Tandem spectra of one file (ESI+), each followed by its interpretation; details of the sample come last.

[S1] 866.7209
285.2225:1[C20H29O+] 311.2571:1[C19H35O3+] 337.2738:1[C21H37O3+] 519.4424:1 521.4518:1 545.4534:5[C35H61O4+] 547.4698:13[C35H63O4+] 567.4379:5[C37H59O4+] 569.4539:10[C37H61O4+] 571.4709:3[C37H63O4+] 573.4861:8[C37H65O4+] 593.4545:1[C39H61O4+] 595.4692:9[C39H63O4+] 597.4846:1[C39H65O4+] 599.5003:4[C39H67O4+] 601.5164:8[C39H69O4+] 621.4859:1[C41H65O4+] 623.5012:2[C41H67O4+] 808.5795:1 831.6830:1[C55H91O5+ (H2O + NH3 lost)] 849.6953:12[C55H93O6+ (NH3 lost)] 866.7208:100[C55H96NO6+ (precursor)]
Interpretation: Lipid: TG 52:7 (C55H92O6, [M+NH4]+). Sum composition; the individual chains are not resolved. Eluted at 577 s.

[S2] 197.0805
66.0478:1 77.0407:3 79.0570:2 80.0615:1 83.0498:4[C5H7O+] 107.0479:3 111.0446:8[C6H7O2+ (C4H6O2 lost)] 123.0805:5[C8H11O+ (C2H2O3 lost)] 136.0531:8 137.0593:4 139.0419:5 151.0761:12[C9H11O2+ (CH2O2 lost)] 152.0466:2 153.0568:2 154.0621:24[C8H10O3+•] 164.0468:5[C9H8O3+•] 165.0546:1[C9H9O3+ (CH4O lost)] 167.0340:3[C8H7O4+ (C2H6 lost)] 169.0857:13[C9H13O3+ (CO lost)] 181.0483:3[C9H9O4+ (CH4 lost)] 182.0576:14[C9H10O4+•] 197.0799:100[C10H13O4+ (precursor)]
Interpretation: Ion formula C10H13O4+; adduct and structure open. Confidence 1.00. Eluted at 566 s.

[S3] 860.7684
263.2365:1 313.2737:1 339.2920:1 547.4734:1[C35H63O4+] 559.4711:1 561.4881:26[C36H65O4+] 563.5034:33[C36H67O4+] 565.5182:2[C36H69O4+] 573.4855:7[C37H65O4+] 575.5032:24[C37H67O4+] 577.5197:5[C37H69O4+] 587.5037:24[C38H67O4+] 589.5187:9[C38H69O4+] 591.5350:1 601.5181:19[C39H69O4+] 603.5335:7[C39H71O4+] 615.5358:1 825.7344:1 843.7432:8[C54H99O6+ (NH3 lost)] 858.0272:1 860.7686:100[C54H102NO6+ (precursor)]
Interpretation: [M+NH4]+ of TG 51:3, C54H98O6 (rule-based lipid annotation). Only the total of carbons and double bonds is known. Eluted at 617 s.

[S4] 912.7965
565.5139:2 589.5191:3[C38H69O4+] 591.5349:3[C38H71O4+] 597.4882:2[C39H65O4+] 599.5013:6[C39H67O4+] 601.5157:3[C39H69O4+] 603.5351:3[C39H71O4+] 607.8530:13 608.8585:32 609.8659:35 610.8717:24 611.8767:17 612.8845:10 613.5170:7[C40H69O4+] 613.8890:4 615.5322:12[C40H71O4+] 617.5423:3 625.5118:3 639.5297:4[C42H71O4+] 894.8608:2 895.7758:11[C58H103O6+ (NH3 lost)] 912.7986:100[C58H106NO6+ (precursor)]
Interpretation: [M+NH4]+ of TG 55:5, C58H102O6 (rule-based lipid annotation). Eluted at 623 s.

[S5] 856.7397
261.2219:1[C18H29O+] 337.2743:1[C21H37O3+] 557.4560:3[C36H61O4+] 559.4727:15[C36H63O4+] 561.4884:12[C36H65O4+] 563.5043:1 571.4723:3[C37H63O4+] 573.4833:4[C37H65O4+] 575.4913:1 575.5134:1 583.4722:2[C38H63O4+] 585.4872:5[C38H65O4+] 587.5016:1[C38H67O4+] 597.4862:9[C39H65O4+] 599.5029:10[C39H67O4+] 601.5216:3[C39H69O4+] 673.5148:1 797.5146:1 821.7015:1[C54H93O5+ (H2O + NH3 lost)] 839.7079:14[C54H95O6+ (NH3 lost)] 849.6912:1 856.7381:100[C54H98NO6+ (precursor)]
Interpretation: [M+NH4]+ of TG 51:5, C54H94O6 (rule-based lipid annotation). Sum composition; the individual chains are not resolved. Eluted at 592 s.

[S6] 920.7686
201.1633:2 203.1785:1 267.2099:2[C20H27+] 269.2255:1 285.2210:3[C20H29O+] 287.2363:2[C20H31O+] 311.2375:1 337.2733:5[C21H37O3+] 339.2883:3[C21H39O3+] 573.4870:7[C37H65O4+] 575.5018:16[C37H67O4+] 599.5024:27[C39H67O4+] 601.5172:39[C39H69O4+] 621.4868:16[C41H65O4+] 623.5021:23[C41H67O4+] 625.5175:4[C41H69O4+] 647.5010:3[C43H67O4+] 649.5177:5[C43H69O4+] 885.7318:2[C59H97O5+ (H2O + NH3 lost)] 903.7430:25[C59H99O6+ (NH3 lost)] 917.8254:2 920.7676:100[C59H102NO6+ (precursor)]
Interpretation: Lipid: TG 56:8 (C59H98O6, [M+NH4]+). Eluted at 598 s.

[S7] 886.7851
263.2362:1 339.2899:1 563.5006:1[C36H67O4+] 573.4838:3[C37H65O4+] 575.5045:2[C37H67O4+] 577.5160:1 585.4892:1 587.5030:17[C38H67O4+] 589.5182:24[C38H69O4+] 591.5334:4[C38H71O4+] 599.5032:10[C39H67O4+] 601.5179:14[C39H69O4+] 603.5326:3[C39H71O4+] 612.6064:1 613.5165:3[C40H69O4+] 615.5315:2[C40H71O4+] 627.5355:1 851.7482:1[C56H99O5+ (H2O + NH3 lost)] 868.8450:3 869.7544:10[C56H101O6+ (NH3 lost)] 886.7847:100[C56H104NO6+ (precursor)]
Interpretation: triacylglycerol; TG 53:4; C56H100O6; [M+NH4]+. Eluted at 620 s.

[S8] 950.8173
295.2412:1 313.2512:2[C22H33O+] 339.2848:2 577.5154:6[C37H69O4+] 601.5172:1[C39H69O4+] 603.5333:17[C39H71O4+] 605.5473:1[C39H73O4+] 623.5020:1[C41H67O4+] 625.5184:1[C41H69O4+] 627.5338:1 629.5474:4[C41H73O4+] 631.5657:1[C41H75O4+] 649.5178:4[C43H69O4+] 651.5336:20[C43H71O4+] 653.5445:5 677.5481:4[C45H73O4+] 915.7759:1[C61H103O5+ (H2O + NH3 lost)] 933.7880:15[C61H105O6+ (NH3 lost)] 947.7707:1 950.8140:100[C61H108NO6+ (precursor)]
Interpretation: [M+NH4]+ of TG 58:7, C61H104O6 (rule-based lipid annotation). Sum composition; the individual chains are not resolved. Eluted at 624 s.

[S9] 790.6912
184.0723:1 261.2203:1[C18H29O+] 263.2358:1[C18H31O+] 311.2584:1 491.4077:13[C31H55O4+] 493.4239:22[C31H57O4+] 495.4382:7[C31H59O4+] 517.4232:13[C33H57O4+] 519.4385:19[C33H59O4+] 521.4514:4 545.4539:16[C35H61O4+] 547.4698:12[C35H63O4+] 549.4850:6[C35H65O4+] 573.4863:14[C37H65O4+] 575.5002:15[C37H67O4+] 601.5166:8[C39H69O4+] 603.5356:3[C39H71O4+] 649.5182:2 755.6569:1[C49H87O5+ (H2O + NH3 lost)] 773.6617:7[C49H89O6+ (NH3 lost)] 788.1649:1 790.6892:100[C49H92NO6+ (precursor)]
Interpretation: Level 3: TG 46:3 | C49H88O6 | [M+NH4]+. Sum composition; the individual chains are not resolved. Eluted at 576 s.

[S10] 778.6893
221.0478:4 473.3302:5 479.4093:8[C30H55O4+] 481.4249:8[C30H57O4+] 493.4217:2[C31H57O4+] 505.4233:8[C32H57O4+] 507.4393:6[C32H59O4+] 519.4399:7[C33H59O4+] 521.4562:4[C33H61O4+] 523.4733:6[C33H63O4+] 533.4537:6[C34H61O4+] 535.4691:4[C34H63O4+] 547.4664:3 549.4857:2[C35H65O4+] 561.4878:4[C36H65O4+] 575.5015:6[C37H67O4+] 577.5184:3[C37H69O4+] 603.5311:3[C39H71O4+] 725.6076:2 743.6141:23 761.6274:4 778.6871:100[C48H92NO6+ (precursor)]
Interpretation: triacylglycerol; TG 45:2; C48H88O6; [M+NH4]+. Sum composition; the individual chains are not resolved. Eluted at 581 s.

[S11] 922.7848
203.1778:2[C15H23+] 269.2255:2[C20H29+] 287.2357:3[C20H31O+] 295.2417:2[C22H31+] 313.2550:6 337.2729:4[C21H37O3+] 339.2878:4[C21H39O3+] 573.4816:2 575.5002:33[C37H67O4+] 577.5145:3 599.4986:6 601.5161:40[C39H69O4+] 603.5297:5 623.5009:23[C41H67O4+] 625.5161:31[C41H69O4+] 627.5308:2[C41H71O4+] 649.5162:25[C43H69O4+] 651.5320:10[C43H71O4+] 887.7418:4[C59H99O5+ (H2O + NH3 lost)] 905.7556:39[C59H101O6+ (NH3 lost)] 919.8289:2 922.7812:100[C59H104NO6+ (precursor)]
Interpretation: Lipid: TG 56:7 (C59H100O6, [M+NH4]+). Sum composition; the individual chains are not resolved. Eluted at 608 s.

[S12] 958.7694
301.1405:25[C16H22NaO4+] 680.6205:100[C42H82NO5+]
Interpretation: Ion formula C56H105NNaO9+; adduct and structure open. Another ion of the same compound would help confirm this. Confidence 0.92. Eluted at 553 s.

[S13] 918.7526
293.2256:2[C22H29+] 311.2433:5 337.2734:2[C21H37O3+] 571.4736:1 573.4875:53[C37H65O4+] 597.4879:2 599.5032:7[C39H67O4+] 619.4764:1 621.4875:17[C41H65O4+] 623.5021:2 647.5034:19[C43H67O4+] 883.7177:1 901.7294:16[C59H97O6+ (NH3 lost)] 915.8182:2 918.7542:100[C59H100NO6+ (precursor)]
Interpretation: Lipid: TG 56:9 (C59H96O6, [M+NH4]+). Eluted at 588 s.

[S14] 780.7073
184.0740:1 237.2196:1 479.4134:1 481.4235:7[C30H57O4+] 493.4131:1 495.4408:4[C31H59O4+] 507.4405:18[C32H59O4+] 507.8253:1 509.4555:19[C32H61O4+] 521.4540:23[C33H61O4+] 523.4684:4[C33H63O4+] 535.4717:27[C34H63O4+] 537.4861:5[C34H65O4+] 549.4849:6[C35H65O4+] 551.5046:1 563.5018:5[C36H67O4+] 577.5203:4[C37H69O4+] 605.5522:1 713.7146:1 745.6251:2 762.7800:1 780.7051:100[C48H94NO6+ (precursor)]
Interpretation: Level 3: TG 45:1 | C48H90O6 | [M+NH4]+. Sum composition; the individual chains are not resolved. Eluted at 594 s.

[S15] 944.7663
293.2246:2 311.2367:3[C22H31O+] 337.2733:2[C21H37O3+] 597.4891:1 599.5023:45[C39H67O4+] 601.5188:2 623.4987:2[C41H67O4+] 625.5170:1 645.4883:3[C43H65O4+] 647.5034:21[C43H67O4+] 649.5151:3[C43H69O4+] 909.7306:1 927.7458:13[C61H99O6+ (NH3 lost)] 941.7487:1 944.7690:100[C61H102NO6+ (precursor)]
Interpretation: Level 3: TG 58:10 | C61H98O6 | [M+NH4]+. Only the total of carbons and double bonds is known. Eluted at 593 s.

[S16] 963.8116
59.0628:3 592.5667:1[C38H74NO3+] 878.7203:27[C56H96NO6+ (C5H11N lost)] 903.7253:2 905.7468:1 963.8067:100[C61H107N2O6+ (precursor)]
Interpretation: Ion formula C61H107N2O6+; adduct and structure open. Another ion of the same compound would help confirm this. Confidence 0.95. Eluted at 608 s.

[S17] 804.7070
184.0717:3 264.2683:4[C18H34N+] 413.2692:4[C26H37O4+] 414.2747:4[C26H38O4+•] 505.4254:2[C32H57O4+] 507.4409:5[C32H59O4+] 519.4323:2 521.4542:3[C33H61O4+] 530.5312:4[C36H68NO+] 531.4400:5[C34H59O4+] 533.4578:5[C34H61O4+] 545.4551:3[C35H61O4+] 547.4750:15 549.4923:5 559.4750:5 575.5033:13[C37H67O4+] 603.5329:2[C39H71O4+] 621.4837:3 745.4754:2 786.7669:27 787.6778:2[C50H91O6+ (NH3 lost)] 804.7081:100[C50H94NO6+ (precursor)]
Interpretation: [M+NH4]+ of TG 47:3, C50H90O6 (rule-based lipid annotation). Sum composition; the individual chains are not resolved. Eluted at 587 s.

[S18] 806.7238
184.0725:26 313.2725:1 507.4396:13[C32H59O4+] 509.4550:26[C32H61O4+] 519.4391:3[C33H59O4+] 521.4556:15[C33H61O4+] 533.4551:24[C34H61O4+] 535.4717:59[C34H63O4+] 547.4716:46[C35H63O4+] 549.4866:11[C35H65O4+] 550.5586:2 551.5020:8[C35H67O4+] 561.4866:36[C36H65O4+] 563.5013:8[C36H67O4+] 575.5007:11[C37H67O4+] 589.5178:3[C38H69O4+] 603.5348:1 789.6940:4[C50H93O6+ (NH3 lost)] 804.1480:1 806.7212:100[C50H96NO6+ (precursor)]
Interpretation: triacylglycerol; TG 47:2; C50H92O6; [M+NH4]+. Eluted at 597 s.

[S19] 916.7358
311.2468:1 491.3712:1[C30H51O5+] 571.4677:10[C37H63O4+] 573.4871:1[C37H65O4+] 595.4711:2[C39H63O4+] 597.4865:2[C39H65O4+] 599.5072:3 601.5164:7[C39H69O4+] 603.5332:5[C39H71O4+] 615.5015:1 617.5085:13 619.5272:3[C39H71O5+] 621.4850:2[C41H65O4+] 623.5056:1 645.4910:2 647.4993:1[C43H67O4+] 848.6873:1[C58H90NO3+ (CH8O3 lost)] 881.7585:4 899.7565:9 916.7492:100
Interpretation: Lipid: TG 56:10 (C59H94O6, [M+NH4]+). Eluted at 580 s.

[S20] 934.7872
293.2249:1 311.2371:1[C22H31O+] 339.2880:1 575.4974:1 587.4988:1[C38H67O4+] 589.5157:24[C38H69O4+] 601.5150:2[C39H69O4+] 635.5016:4[C42H67O4+] 637.5122:2 647.4980:2 649.5178:4[C43H69O4+] 851.6957:1 852.7061:15[C54H94NO6+ (C6H10 lost)] 899.7500:1 917.7554:5[C60H101O6+ (NH3 lost)] 934.7826:100[C60H104NO6+ (precursor)]
Interpretation: Ion formula C60H104NO6+; adduct and structure open. Confidence 0.99. Eluted at 608 s.

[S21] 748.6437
184.0720:3 313.2742:3[C19H37O3+] 337.2710:3 339.2867:1 364.2568:4 385.2735:10[C25H37O3+] 421.3338:2 449.3672:1 451.3783:5[C28H51O4+] 453.3967:1 475.3822:4 477.3893:2 547.4705:1[C35H63O4+] 573.4872:2[C37H65O4+] 575.5033:16[C37H67O4+] 607.5103:4 629.5424:4 640.6296:1 680.6166:2[C42H82NO5+ (C4H4O lost)] 731.6230:2 731.6973:2 748.6396:100[C46H86NO6+ (precursor)]
Interpretation: Lipid: TG 43:3 (C46H82O6, [M+NH4]+). Eluted at 549 s.

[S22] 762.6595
184.0723:6[C9H12O4+•] 263.2365:1[C18H31O+] 435.3471:1[C27H47O4+] 463.3779:8[C29H51O4+] 465.3928:16[C29H53O4+] 467.4089:2[C29H55O4+] 489.3940:8[C31H53O4+] 491.4085:10[C31H55O4+] 493.4250:1[C31H57O4+] 517.4249:4[C33H57O4+] 519.4404:3[C33H59O4+] 521.4557:2[C33H61O4+] 545.4576:3[C35H61O4+] 547.4722:5[C35H63O4+] 573.4872:6[C37H65O4+] 575.5018:12[C37H67O4+] 601.5189:8[C39H69O4+] 629.5496:2[C41H73O4+] 680.6209:5[C42H82NO5+ (C5H6O lost)] 745.6339:4[C47H85O6+ (NH3 lost)] 760.2216:1 762.6555:100[C47H88NO6+ (precursor)]
Interpretation: The ion is best explained as C47H88NO6+. Eluted at 558 s.

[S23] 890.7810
261.2206:3 573.4865:28[C37H65O4+] 575.5024:22[C37H67O4+] 577.5195:11[C37H69O4+] 591.5035:2 593.5043:3 599.4966:21 601.5172:22[C39H69O4+] 603.5326:7[C39H71O4+] 617.5174:3 619.5276:3 832.5739:3 837.7293:6[C55H97O5+ (2 H2O + NH3 lost)] 855.7448:99[C55H99O6+ (H2O + NH3 lost)] 873.7583:11[C55H101O7+ (NH3 lost)] 890.7794:100[C55H104NO7+ (precursor)]
Interpretation: C55H104NO7+; most likely C55H100O7 as [M+NH4]+. No structure assigned. Confidence 0.96. Eluted at 552 s.

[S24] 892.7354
201.1632:1 267.2104:1[C20H27+] 285.2204:2[C20H29O+] 311.2559:3[C19H35O3+] 337.2725:2[C21H37O3+] 547.4708:10[C35H63O4+] 571.4702:6[C37H63O4+] 573.4871:32[C37H65O4+] 577.5182:1 593.4639:1 593.5095:1 595.4698:9[C39H63O4+] 597.4844:2[C39H65O4+] 599.5022:2[C39H67O4+] 619.5259:2[C39H71O5+] 621.4874:14[C41H65O4+] 857.7010:2[C57H93O5+ (H2O + NH3 lost)] 875.7141:12[C57H95O6+ (NH3 lost)] 889.8889:1 892.7372:100[C57H98NO6+ (precursor)]
Interpretation: Lipid: TG 54:8 (C57H94O6, [M+NH4]+). Only the total of carbons and double bonds is known. Eluted at 582 s.

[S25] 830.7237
184.0719:2 337.2700:2 531.4425:3[C34H59O4+] 533.4550:9[C34H61O4+] 535.4716:6[C34H63O4+] 545.4549:2[C35H61O4+] 547.4669:2 557.4547:3[C36H61O4+] 559.4680:10[C36H63O4+] 561.4891:1[C36H65O4+] 571.4709:4[C37H63O4+] 573.4857:20[C37H65O4+] 575.5016:6[C37H67O4+] 585.4899:2[C38H65O4+] 587.5025:1[C38H67O4+] 599.5038:1[C39H67O4+] 601.5158:4[C39H69O4+] 647.4881:1 812.7883:4 813.6948:7[C52H93O6+ (NH3 lost)] 823.6863:1 830.7234:100[C52H96NO6+ (precursor)]
Interpretation: triacylglycerol; TG 49:4; C52H92O6; [M+NH4]+. Only the total of carbons and double bonds is known. Eluted at 590 s.

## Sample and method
Organism: Mus musculus
Sample metadata: material: tibialis anterior skeletal muscle; method: positive mode; genotype: wild type
Title: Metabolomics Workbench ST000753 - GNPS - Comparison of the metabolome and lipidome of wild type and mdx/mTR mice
